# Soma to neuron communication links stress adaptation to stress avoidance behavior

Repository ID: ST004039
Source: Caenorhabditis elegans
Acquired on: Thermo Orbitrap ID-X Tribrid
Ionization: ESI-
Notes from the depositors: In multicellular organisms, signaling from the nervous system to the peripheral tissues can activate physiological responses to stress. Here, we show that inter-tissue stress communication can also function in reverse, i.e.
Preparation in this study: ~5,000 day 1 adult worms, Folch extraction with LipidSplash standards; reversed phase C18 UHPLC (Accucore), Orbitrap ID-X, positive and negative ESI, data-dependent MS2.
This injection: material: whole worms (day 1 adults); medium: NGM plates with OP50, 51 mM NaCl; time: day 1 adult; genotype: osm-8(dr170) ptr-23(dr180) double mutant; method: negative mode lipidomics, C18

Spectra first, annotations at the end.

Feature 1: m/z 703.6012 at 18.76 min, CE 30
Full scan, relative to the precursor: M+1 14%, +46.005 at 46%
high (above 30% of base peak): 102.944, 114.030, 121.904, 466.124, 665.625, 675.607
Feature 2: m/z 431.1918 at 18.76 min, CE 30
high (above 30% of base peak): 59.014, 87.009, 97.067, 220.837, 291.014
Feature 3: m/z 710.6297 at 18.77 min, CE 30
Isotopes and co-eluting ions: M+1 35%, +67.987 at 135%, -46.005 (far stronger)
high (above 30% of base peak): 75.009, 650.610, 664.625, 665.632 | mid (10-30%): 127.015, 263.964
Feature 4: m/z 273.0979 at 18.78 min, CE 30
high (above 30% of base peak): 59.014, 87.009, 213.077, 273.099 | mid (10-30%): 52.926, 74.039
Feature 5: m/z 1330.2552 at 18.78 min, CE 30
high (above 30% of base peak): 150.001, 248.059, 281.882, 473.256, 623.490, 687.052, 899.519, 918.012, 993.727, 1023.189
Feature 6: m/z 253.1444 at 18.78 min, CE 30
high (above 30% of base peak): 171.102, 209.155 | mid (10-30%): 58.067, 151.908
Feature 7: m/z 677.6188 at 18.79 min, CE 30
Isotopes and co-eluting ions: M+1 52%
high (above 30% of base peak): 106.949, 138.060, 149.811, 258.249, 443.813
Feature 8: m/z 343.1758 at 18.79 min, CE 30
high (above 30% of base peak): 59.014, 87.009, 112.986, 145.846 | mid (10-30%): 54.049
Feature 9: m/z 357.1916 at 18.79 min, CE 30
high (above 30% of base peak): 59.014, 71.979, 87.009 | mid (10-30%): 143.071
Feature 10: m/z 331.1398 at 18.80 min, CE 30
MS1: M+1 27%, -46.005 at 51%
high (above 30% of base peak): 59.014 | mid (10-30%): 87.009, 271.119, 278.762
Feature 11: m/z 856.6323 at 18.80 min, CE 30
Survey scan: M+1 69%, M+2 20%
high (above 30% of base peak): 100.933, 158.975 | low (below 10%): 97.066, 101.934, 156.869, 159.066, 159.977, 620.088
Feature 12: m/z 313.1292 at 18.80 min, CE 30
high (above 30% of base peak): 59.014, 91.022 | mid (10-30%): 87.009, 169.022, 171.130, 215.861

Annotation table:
1 (703.6012): Not annotated.
2 (431.1918): The ion is C20H31O10-.
Annotated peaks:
97.067 C6H9O-
87.009 C3H3O3-
59.014 C2H3O2-
3 (710.6297): The ion is C43H84NO6-.
Annotated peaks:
664.625 C42H82NO4- (loss of CH2O2)
650.610 C41H80NO4- (loss of C2H4O2)
75.009 C2H3O3-
4 (273.0979): The ion is C12H17O7-.
Annotated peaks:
273.099 precursor
213.077 C10H13O5- (loss of C2H4O2)
87.009 C3H3O3-
59.014 C2H3O2-
5 (1330.2552): Not annotated.
6 (253.1444): The ion is C14H21O4-.
Annotated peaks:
209.155 C13H21O2- (loss of CO2)
171.102 C9H15O3- (loss of C5H6O)
7 (677.6188): Unknown.
8 (343.1758): The ion is C17H27O7-.
Annotated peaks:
87.009 C3H3O3-
59.014 C2H3O2-
9 (357.1916): The ion is C18H29O7-.
Annotated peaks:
143.071 C7H11O3-
87.009 C3H3O3-
59.014 C2H3O2-
10 (331.1398): The ion is C15H23O8-.
Annotated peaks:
271.119 C13H19O6- (loss of C2H4O2)
87.009 C3H3O3-
59.014 C2H3O2-
11 (856.6323): Unassigned.
12 (313.1292): The ion is C15H21O7-. This ion alone may not settle the call.
Annotated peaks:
87.009 C3H3O3-
59.014 C2H3O2-
